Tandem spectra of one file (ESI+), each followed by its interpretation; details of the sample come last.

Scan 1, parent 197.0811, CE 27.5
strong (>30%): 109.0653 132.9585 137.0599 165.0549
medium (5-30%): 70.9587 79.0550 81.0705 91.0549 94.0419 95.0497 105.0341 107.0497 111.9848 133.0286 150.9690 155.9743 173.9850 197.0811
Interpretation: C10H13O4+; most likely C10H12O4 as [M+H]+. No structure assigned. Confidence 0.71.
Assigned peaks: 79.0550 C6H7+; 81.0705 C6H9+; 91.0549 C7H7+; 95.0497 C6H7O+; 105.0341 C7H5O+; 107.0497 C7H7O+; 109.0653 C7H9O+; 133.0286 C8H5O2+; 137.0599 C8H9O2+; 165.0549 C9H9O3+; 197.0811 precursor

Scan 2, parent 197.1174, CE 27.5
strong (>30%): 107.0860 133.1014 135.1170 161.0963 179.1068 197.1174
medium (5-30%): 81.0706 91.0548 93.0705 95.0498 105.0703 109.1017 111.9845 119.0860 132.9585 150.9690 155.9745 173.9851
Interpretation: [M+H]+, C11H16O3, CC1(C)CC(O)CC2(C)OC(=O)C=C12, Loliolide [level 2].
Assigned peaks: 81.0706 C6H9+; 91.0548 C7H7+; 93.0705 C7H9+; 95.0498 C6H7O+; 105.0703 C8H9+; 107.0860 C8H11+; 109.1017 C8H13+; 119.0860 C9H11+; 133.1014 C10H13+; 135.1170 C10H15+; 161.0963 C11H13O+; 179.1068 C11H15O2+; 197.1174 precursor

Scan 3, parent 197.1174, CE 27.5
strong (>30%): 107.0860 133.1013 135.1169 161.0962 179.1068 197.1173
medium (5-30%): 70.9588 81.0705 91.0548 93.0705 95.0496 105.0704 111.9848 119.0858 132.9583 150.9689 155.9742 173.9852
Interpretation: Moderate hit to Loliolide, CC1(C)CC(O)CC2(C)OC(=O)C=C12; C11H16O3 as [M+H]+. The formula is firmer than the structure.
Assigned peaks: 81.0705 C6H9+; 91.0548 C7H7+; 93.0705 C7H9+; 95.0496 C6H7O+; 105.0704 C8H9+; 107.0860 C8H11+; 119.0858 C9H11+; 133.1013 C10H13+; 135.1169 C10H15+; 161.0962 C11H13O+; 179.1068 C11H15O2+; 197.1173 precursor

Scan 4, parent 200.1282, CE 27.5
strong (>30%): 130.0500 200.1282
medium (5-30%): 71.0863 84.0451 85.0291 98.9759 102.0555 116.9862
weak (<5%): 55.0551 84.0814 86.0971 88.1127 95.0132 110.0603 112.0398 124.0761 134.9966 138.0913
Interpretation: Composition C10H18NO3+; not identified further. Confidence 0.98.
Assigned peaks: 71.0863 C5H11+; 84.0451 C4H6NO+; 85.0291 C4H5O2+; 102.0555 C4H8NO2+; 130.0500 C5H8NO3+; 200.1282 precursor

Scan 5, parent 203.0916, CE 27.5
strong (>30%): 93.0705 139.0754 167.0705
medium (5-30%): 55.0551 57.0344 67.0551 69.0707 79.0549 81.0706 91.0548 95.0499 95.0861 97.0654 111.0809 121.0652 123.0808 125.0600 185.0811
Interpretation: C9H15O5+; most likely C9H14O5 as [M+H]+. No structure assigned. Confidence 0.83.
Assigned peaks: 55.0551 C4H7+; 57.0344 C3H5O+; 67.0551 C5H7+; 69.0707 C5H9+; 79.0549 C6H7+; 81.0706 C6H9+; 91.0548 C7H7+; 93.0705 C7H9+; 95.0499 C6H7O+; 95.0861 C7H11+; 97.0654 C6H9O+; 111.0809 C7H11O+; 121.0652 C8H9O+; 123.0808 C8H11O+; 125.0600 C7H9O2+; 139.0754 C8H11O2+; 167.0705 C9H11O3+; 185.0811 C9H13O4+

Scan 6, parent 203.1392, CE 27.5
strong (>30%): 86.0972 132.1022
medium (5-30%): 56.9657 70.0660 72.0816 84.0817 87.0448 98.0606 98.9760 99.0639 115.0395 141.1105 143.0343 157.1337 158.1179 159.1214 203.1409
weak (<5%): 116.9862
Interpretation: C9H19N2O3+; most likely C9H18N2O3 as [M+H]+. No structure assigned. Confidence 0.93.
Candidates for C9H18N2O3 [M+H]+, with the chance of each: Ala-Leu, CC(C)CC(NC(=O)C(C)N)C(=O)O (35%); Ala-Ile, CCC(C)C(NC(=O)C(C)N)C(=O)O (30%); something else (35%)
Assigned peaks: 70.0660 C4H8N+; 72.0816 C4H10N+; 84.0817 C5H10N+; 86.0972 C5H12N+; 87.0448 C4H7O2+; 98.0606 C5H8NO+; 115.0395 C5H7O3+; 132.1022 C6H14NO2+; 157.1337 C8H17N2O+; 158.1179 C8H16NO2+; 203.1409 precursor

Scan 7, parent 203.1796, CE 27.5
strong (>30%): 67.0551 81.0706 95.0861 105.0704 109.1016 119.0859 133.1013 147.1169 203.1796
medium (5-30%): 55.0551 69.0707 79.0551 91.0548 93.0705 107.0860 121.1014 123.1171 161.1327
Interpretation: Composition C15H23+; not identified further. Confidence 1.00.
Assigned peaks: 55.0551 C4H7+; 67.0551 C5H7+; 69.0707 C5H9+; 79.0551 C6H7+; 81.0706 C6H9+; 91.0548 C7H7+; 93.0705 C7H9+; 95.0861 C7H11+; 105.0704 C8H9+; 107.0860 C8H11+; 109.1016 C8H13+; 119.0859 C9H11+; 121.1014 C9H13+; 123.1171 C9H15+; 133.1013 C10H13+; 147.1169 C11H15+; 161.1327 C12H17+; 203.1796 precursor

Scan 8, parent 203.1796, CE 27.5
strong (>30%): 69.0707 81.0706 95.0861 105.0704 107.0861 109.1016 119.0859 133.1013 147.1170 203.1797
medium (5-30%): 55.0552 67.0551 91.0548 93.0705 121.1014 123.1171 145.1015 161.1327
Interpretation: Composition C15H23+; not identified further. Confidence 1.00.
Assigned peaks: 55.0552 C4H7+; 67.0551 C5H7+; 69.0707 C5H9+; 81.0706 C6H9+; 91.0548 C7H7+; 93.0705 C7H9+; 95.0861 C7H11+; 105.0704 C8H9+; 107.0861 C8H11+; 109.1016 C8H13+; 119.0859 C9H11+; 121.1014 C9H13+; 123.1171 C9H15+; 133.1013 C10H13+; 145.1015 C11H13+; 147.1170 C11H15+; 161.1327 C12H17+; 203.1797 precursor

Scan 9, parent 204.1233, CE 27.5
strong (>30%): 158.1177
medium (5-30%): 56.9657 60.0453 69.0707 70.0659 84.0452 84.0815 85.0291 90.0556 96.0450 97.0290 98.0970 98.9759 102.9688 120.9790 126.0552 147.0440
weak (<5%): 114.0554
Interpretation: Composition C9H18NO4+; not identified further. Confidence 1.00.
Assigned peaks: 60.0453 C2H6NO+; 69.0707 C5H9+; 70.0659 C4H8N+; 84.0452 C4H6NO+; 84.0815 C5H10N+; 85.0291 C4H5O2+; 90.0556 C3H8NO2+; 96.0450 C5H6NO+; 97.0290 C5H5O2+; 98.0970 C6H12N+; 114.0554 C5H8NO2+; 126.0552 C6H8NO2+; 158.1177 C8H16NO2+

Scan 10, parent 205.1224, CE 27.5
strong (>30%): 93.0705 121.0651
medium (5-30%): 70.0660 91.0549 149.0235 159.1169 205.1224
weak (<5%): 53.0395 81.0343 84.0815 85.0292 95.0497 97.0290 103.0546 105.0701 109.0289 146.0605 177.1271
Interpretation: Composition C13H17O2+; not identified further. Confidence 1.00.
Assigned peaks: 91.0549 C7H7+; 93.0705 C7H9+; 95.0497 C6H7O+; 97.0290 C5H5O2+; 121.0651 C8H9O+; 159.1169 C12H15+; 205.1224 precursor

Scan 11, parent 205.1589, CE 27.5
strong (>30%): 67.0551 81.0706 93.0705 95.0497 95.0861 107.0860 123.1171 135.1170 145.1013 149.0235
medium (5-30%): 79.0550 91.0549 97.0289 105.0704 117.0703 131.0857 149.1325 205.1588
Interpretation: Composition C14H21O+; not identified further. Confidence 0.99.
Assigned peaks: 67.0551 C5H7+; 79.0550 C6H7+; 81.0706 C6H9+; 91.0549 C7H7+; 93.0705 C7H9+; 95.0497 C6H7O+; 95.0861 C7H11+; 105.0704 C8H9+; 107.0860 C8H11+; 117.0703 C9H9+; 123.1171 C9H15+; 131.0857 C10H11+; 135.1170 C10H15+; 145.1013 C11H13+; 149.1325 C11H17+; 205.1588 precursor

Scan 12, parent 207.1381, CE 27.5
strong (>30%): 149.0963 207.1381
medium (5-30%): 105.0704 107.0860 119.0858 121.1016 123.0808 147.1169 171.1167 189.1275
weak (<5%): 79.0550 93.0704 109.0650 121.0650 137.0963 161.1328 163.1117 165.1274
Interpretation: Composition C13H19O2+; not identified further. Confidence 1.00.
Assigned peaks: 93.0704 C7H9+; 105.0704 C8H9+; 107.0860 C8H11+; 119.0858 C9H11+; 121.0650 C8H9O+; 121.1016 C9H13+; 123.0808 C8H11O+; 147.1169 C11H15+; 149.0963 C10H13O+; 161.1328 C12H17+; 165.1274 C11H17O+; 171.1167 C13H15+; 189.1275 C13H17O+; 207.1381 precursor

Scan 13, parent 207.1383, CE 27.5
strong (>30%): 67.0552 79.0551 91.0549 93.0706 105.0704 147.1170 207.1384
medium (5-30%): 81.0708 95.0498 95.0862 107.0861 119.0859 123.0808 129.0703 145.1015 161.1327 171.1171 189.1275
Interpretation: Composition C13H19O2+; not identified further. Confidence 1.00.
Assigned peaks: 67.0552 C5H7+; 79.0551 C6H7+; 81.0708 C6H9+; 91.0549 C7H7+; 93.0706 C7H9+; 95.0498 C6H7O+; 95.0862 C7H11+; 105.0704 C8H9+; 107.0861 C8H11+; 119.0859 C9H11+; 123.0808 C8H11O+; 129.0703 C10H9+; 145.1015 C11H13+; 147.1170 C11H15+; 161.1327 C12H17+; 171.1171 C13H15+; 189.1275 C13H17O+; 207.1384 precursor

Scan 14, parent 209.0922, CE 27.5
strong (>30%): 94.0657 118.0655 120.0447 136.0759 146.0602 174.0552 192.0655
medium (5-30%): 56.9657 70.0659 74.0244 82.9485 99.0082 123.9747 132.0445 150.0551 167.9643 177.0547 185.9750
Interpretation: Level 3: C10H12N2O3 | [M+H]+ | Kynurenine or isomer | Nc1ccccc1C(=O)CC(N)C(=O)O. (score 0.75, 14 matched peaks).
Assigned peaks: 74.0244 C2H4NO2+; 94.0657 C6H8N+; 99.0082 C4H3O3+; 118.0655 C8H8N+; 120.0447 C7H6NO+; 132.0445 C8H6NO+; 136.0759 C8H10NO+; 146.0602 C9H8NO+; 150.0551 C8H8NO2+; 174.0552 C10H8NO2+; 192.0655 C10H10NO3+

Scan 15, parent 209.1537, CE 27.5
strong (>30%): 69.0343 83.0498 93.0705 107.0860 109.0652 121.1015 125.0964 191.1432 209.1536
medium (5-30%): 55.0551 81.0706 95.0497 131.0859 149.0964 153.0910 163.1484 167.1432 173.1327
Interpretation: Composition C13H21O2+; not identified further. Confidence 1.00.
Assigned peaks: 55.0551 C4H7+; 69.0343 C4H5O+; 81.0706 C6H9+; 83.0498 C5H7O+; 93.0705 C7H9+; 95.0497 C6H7O+; 107.0860 C8H11+; 109.0652 C7H9O+; 121.1015 C9H13+; 125.0964 C8H13O+; 131.0859 C10H11+; 149.0964 C10H13O+; 153.0910 C9H13O2+; 163.1484 C12H19+; 167.1432 C11H19O+; 173.1327 C13H17+; 191.1432 C13H19O+; 209.1536 precursor

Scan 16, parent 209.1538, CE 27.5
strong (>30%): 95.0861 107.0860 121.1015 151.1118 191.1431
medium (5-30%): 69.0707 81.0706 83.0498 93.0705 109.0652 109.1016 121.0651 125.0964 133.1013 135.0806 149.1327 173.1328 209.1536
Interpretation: Composition C13H21O2+; not identified further. Confidence 1.00.
Assigned peaks: 69.0707 C5H9+; 81.0706 C6H9+; 83.0498 C5H7O+; 93.0705 C7H9+; 95.0861 C7H11+; 107.0860 C8H11+; 109.0652 C7H9O+; 109.1016 C8H13+; 121.0651 C8H9O+; 121.1015 C9H13+; 125.0964 C8H13O+; 133.1013 C10H13+; 135.0806 C9H11O+; 149.1327 C11H17+; 151.1118 C10H15O+; 173.1328 C13H17+; 191.1431 C13H19O+; 209.1536 precursor

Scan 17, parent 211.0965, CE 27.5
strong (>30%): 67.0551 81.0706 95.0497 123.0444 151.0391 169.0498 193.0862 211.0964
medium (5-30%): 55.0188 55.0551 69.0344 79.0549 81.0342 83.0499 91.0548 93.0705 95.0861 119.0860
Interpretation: C11H15O4+; most likely C11H14O4 as [M+H]+. No structure assigned. Confidence 0.77.
Assigned peaks: 55.0188 C3H3O+; 55.0551 C4H7+; 67.0551 C5H7+; 69.0344 C4H5O+; 79.0549 C6H7+; 81.0342 C5H5O+; 81.0706 C6H9+; 83.0499 C5H7O+; 91.0548 C7H7+; 93.0705 C7H9+; 95.0497 C6H7O+; 95.0861 C7H11+; 119.0860 C9H11+; 123.0444 C7H7O2+; 151.0391 C8H7O3+; 169.0498 C8H9O4+; 193.0862 C11H13O3+; 211.0964 precursor

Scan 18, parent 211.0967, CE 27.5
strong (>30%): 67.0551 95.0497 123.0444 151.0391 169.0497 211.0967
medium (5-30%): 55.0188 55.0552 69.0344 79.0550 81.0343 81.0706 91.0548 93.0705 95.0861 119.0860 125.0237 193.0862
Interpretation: C11H15O4+; most likely C11H14O4 as [M+H]+. No structure assigned. Confidence 0.77.
Assigned peaks: 55.0188 C3H3O+; 55.0552 C4H7+; 67.0551 C5H7+; 69.0344 C4H5O+; 79.0550 C6H7+; 81.0343 C5H5O+; 81.0706 C6H9+; 91.0548 C7H7+; 93.0705 C7H9+; 95.0497 C6H7O+; 95.0861 C7H11+; 119.0860 C9H11+; 123.0444 C7H7O2+; 125.0237 C6H5O3+; 151.0391 C8H7O3+; 169.0497 C8H9O4+; 193.0862 C11H13O3+; 211.0967 precursor

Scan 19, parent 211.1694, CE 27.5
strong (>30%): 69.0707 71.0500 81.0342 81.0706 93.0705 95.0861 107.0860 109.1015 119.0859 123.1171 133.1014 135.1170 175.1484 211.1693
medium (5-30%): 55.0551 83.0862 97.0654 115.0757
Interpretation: C13H23O2+; most likely C13H22O2 as [M+H]+. No structure assigned. Confidence 0.97.
Assigned peaks: 55.0551 C4H7+; 69.0707 C5H9+; 71.0500 C4H7O+; 81.0342 C5H5O+; 81.0706 C6H9+; 83.0862 C6H11+; 93.0705 C7H9+; 95.0861 C7H11+; 97.0654 C6H9O+; 107.0860 C8H11+; 109.1015 C8H13+; 115.0757 C6H11O2+; 123.1171 C9H15+; 133.1014 C10H13+; 135.1170 C10H15+; 175.1484 C13H19+; 211.1693 precursor

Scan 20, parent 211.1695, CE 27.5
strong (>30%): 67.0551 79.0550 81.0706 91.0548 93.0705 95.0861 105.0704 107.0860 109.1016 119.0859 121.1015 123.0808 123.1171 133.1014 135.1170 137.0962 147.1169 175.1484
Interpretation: Composition C13H23O2+; not identified further. Confidence 1.00.
Assigned peaks: 67.0551 C5H7+; 79.0550 C6H7+; 81.0706 C6H9+; 91.0548 C7H7+; 93.0705 C7H9+; 95.0861 C7H11+; 105.0704 C8H9+; 107.0860 C8H11+; 109.1016 C8H13+; 121.1015 C9H13+; 123.0808 C8H11O+; 123.1171 C9H15+; 133.1014 C10H13+; 135.1170 C10H15+; 137.0962 C9H13O+; 147.1169 C11H15+; 175.1484 C13H19+

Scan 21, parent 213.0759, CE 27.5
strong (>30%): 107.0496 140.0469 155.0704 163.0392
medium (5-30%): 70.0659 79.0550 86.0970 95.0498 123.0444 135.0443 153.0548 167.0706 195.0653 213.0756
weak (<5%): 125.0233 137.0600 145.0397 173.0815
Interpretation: Formula only (level 4): C10H12O5, [M+H]+.
Assigned peaks: 79.0550 C6H7+; 95.0498 C6H7O+; 107.0496 C7H7O+; 123.0444 C7H7O2+; 125.0233 C6H5O3+; 135.0443 C8H7O2+; 137.0600 C8H9O2+; 140.0469 C7H8O3+•; 153.0548 C8H9O3+; 155.0704 C8H11O3+; 163.0392 C9H7O3+; 167.0706 C9H11O3+; 195.0653 C10H11O4+; 213.0756 precursor

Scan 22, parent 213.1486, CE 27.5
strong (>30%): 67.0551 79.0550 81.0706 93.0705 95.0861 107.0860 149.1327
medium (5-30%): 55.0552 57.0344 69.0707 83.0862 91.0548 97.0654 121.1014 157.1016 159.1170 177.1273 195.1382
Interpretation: Composition C12H21O3+; not identified further. Confidence 1.00.
Candidates for C12H22O4 [M+H-H2O]+, with the chance of each: Dodecanedioic acid, O=C(O)CCCCCCCCCCC(=O)O (13%); something else (87%)
Assigned peaks: 55.0552 C4H7+; 57.0344 C3H5O+; 67.0551 C5H7+; 69.0707 C5H9+; 79.0550 C6H7+; 81.0706 C6H9+; 83.0862 C6H11+; 91.0548 C7H7+; 93.0705 C7H9+; 95.0861 C7H11+; 97.0654 C6H9O+; 107.0860 C8H11+; 121.1014 C9H13+; 149.1327 C11H17+; 159.1170 C12H15+; 177.1273 C12H17O+; 195.1382 C12H19O2+

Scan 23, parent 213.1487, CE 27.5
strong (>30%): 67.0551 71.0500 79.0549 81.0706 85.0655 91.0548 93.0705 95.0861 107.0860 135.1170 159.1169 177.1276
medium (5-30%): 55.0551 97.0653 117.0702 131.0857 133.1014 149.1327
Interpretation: Composition C12H21O3+; not identified further. Confidence 1.00.
Assigned peaks: 55.0551 C4H7+; 67.0551 C5H7+; 71.0500 C4H7O+; 79.0549 C6H7+; 81.0706 C6H9+; 85.0655 C5H9O+; 91.0548 C7H7+; 93.0705 C7H9+; 95.0861 C7H11+; 97.0653 C6H9O+; 107.0860 C8H11+; 117.0702 C9H9+; 131.0857 C10H11+; 133.1014 C10H13+; 135.1170 C10H15+; 149.1327 C11H17+; 159.1169 C12H15+; 177.1276 C12H17O+

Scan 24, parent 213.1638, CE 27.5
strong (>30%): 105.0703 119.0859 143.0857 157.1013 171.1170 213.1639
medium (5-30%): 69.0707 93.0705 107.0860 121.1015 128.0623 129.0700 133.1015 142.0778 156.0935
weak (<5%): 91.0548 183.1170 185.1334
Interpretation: Composition C16H21+; not identified further. Confidence 1.00.
Assigned peaks: 69.0707 C5H9+; 91.0548 C7H7+; 93.0705 C7H9+; 105.0703 C8H9+; 107.0860 C8H11+; 119.0859 C9H11+; 121.1015 C9H13+; 128.0623 C10H8+•; 129.0700 C10H9+; 133.1015 C10H13+; 142.0778 C11H10+•; 143.0857 C11H11+; 156.0935 C12H12+•; 157.1013 C12H13+; 171.1170 C13H15+; 183.1170 C14H15+; 185.1334 C14H17+; 213.1639 precursor

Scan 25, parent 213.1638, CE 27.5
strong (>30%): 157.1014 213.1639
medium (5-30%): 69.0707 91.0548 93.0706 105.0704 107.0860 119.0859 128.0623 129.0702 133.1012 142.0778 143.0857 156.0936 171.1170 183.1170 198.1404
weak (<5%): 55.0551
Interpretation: Composition C16H21+; not identified further. Confidence 1.00.
Assigned peaks: 55.0551 C4H7+; 69.0707 C5H9+; 91.0548 C7H7+; 93.0706 C7H9+; 105.0704 C8H9+; 107.0860 C8H11+; 119.0859 C9H11+; 128.0623 C10H8+•; 129.0702 C10H9+; 133.1012 C10H13+; 142.0778 C11H10+•; 143.0857 C11H11+; 156.0936 C12H12+•; 157.1014 C12H13+; 171.1170 C13H15+; 183.1170 C14H15+; 198.1404 C15H18+•; 213.1639 precursor

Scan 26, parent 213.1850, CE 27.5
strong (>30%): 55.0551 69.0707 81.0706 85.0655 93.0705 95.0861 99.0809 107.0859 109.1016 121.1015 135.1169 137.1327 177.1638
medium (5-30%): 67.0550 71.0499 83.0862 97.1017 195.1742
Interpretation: C13H25O2+; most likely C13H24O2 as [M+H]+. No structure assigned. Confidence 0.90.
Assigned peaks: 55.0551 C4H7+; 67.0550 C5H7+; 69.0707 C5H9+; 71.0499 C4H7O+; 81.0706 C6H9+; 83.0862 C6H11+; 85.0655 C5H9O+; 93.0705 C7H9+; 95.0861 C7H11+; 97.1017 C7H13+; 99.0809 C6H11O+; 107.0859 C8H11+; 109.1016 C8H13+; 135.1169 C10H15+; 137.1327 C10H17+; 177.1638 C13H21+; 195.1742 C13H23O+

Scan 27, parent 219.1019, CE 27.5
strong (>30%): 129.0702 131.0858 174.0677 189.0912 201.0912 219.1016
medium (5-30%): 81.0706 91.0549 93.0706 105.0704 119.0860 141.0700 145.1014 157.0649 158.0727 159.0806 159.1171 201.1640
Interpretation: Composition C13H15O3+; not identified further. Confidence 1.00.
Assigned peaks: 81.0706 C6H9+; 91.0549 C7H7+; 93.0706 C7H9+; 105.0704 C8H9+; 119.0860 C9H11+; 129.0702 C10H9+; 131.0858 C10H11+; 141.0700 C11H9+; 145.1014 C11H13+; 157.0649 C11H9O+; 158.0727 C11H10O+•; 159.0806 C11H11O+; 174.0677 C11H10O2+•; 189.0912 C12H13O2+; 201.0912 C13H13O2+; 219.1016 precursor

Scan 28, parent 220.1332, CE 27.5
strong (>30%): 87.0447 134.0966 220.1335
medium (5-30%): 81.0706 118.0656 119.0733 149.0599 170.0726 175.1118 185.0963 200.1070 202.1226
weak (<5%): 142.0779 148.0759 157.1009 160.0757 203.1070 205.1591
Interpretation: C13H18NO2+; most likely C13H17NO2 as [M+H]+. No structure assigned. Confidence 0.77.
Assigned peaks: 81.0706 C6H9+; 87.0447 C4H7O2+; 118.0656 C8H8N+; 134.0966 C9H12N+; 148.0759 C9H10NO+; 149.0599 C9H9O2+; 157.1009 C12H13+; 160.0757 C10H10NO+; 170.0726 C12H10O+•; 175.1118 C12H15O+; 185.0963 C13H13O+; 202.1226 C13H16NO+; 203.1070 C13H15O2+; 220.1335 precursor

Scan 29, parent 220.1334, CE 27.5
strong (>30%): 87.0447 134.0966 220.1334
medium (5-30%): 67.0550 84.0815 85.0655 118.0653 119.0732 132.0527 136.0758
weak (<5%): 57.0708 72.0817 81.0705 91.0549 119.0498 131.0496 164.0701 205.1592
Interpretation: Composition C13H18NO2+; not identified further. Confidence 0.97.
Assigned peaks: 57.0708 C4H9+; 67.0550 C5H7+; 84.0815 C5H10N+; 85.0655 C5H9O+; 87.0447 C4H7O2+; 91.0549 C7H7+; 118.0653 C8H8N+; 119.0498 C8H7O+; 134.0966 C9H12N+; 136.0758 C8H10NO+; 220.1334 precursor

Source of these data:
Organism listed for the study: Solanum nigrum
Acquired on: Q Exactive
Title: Reference metabolome of Solanum nigrum, several tissues, redundant spectra removed
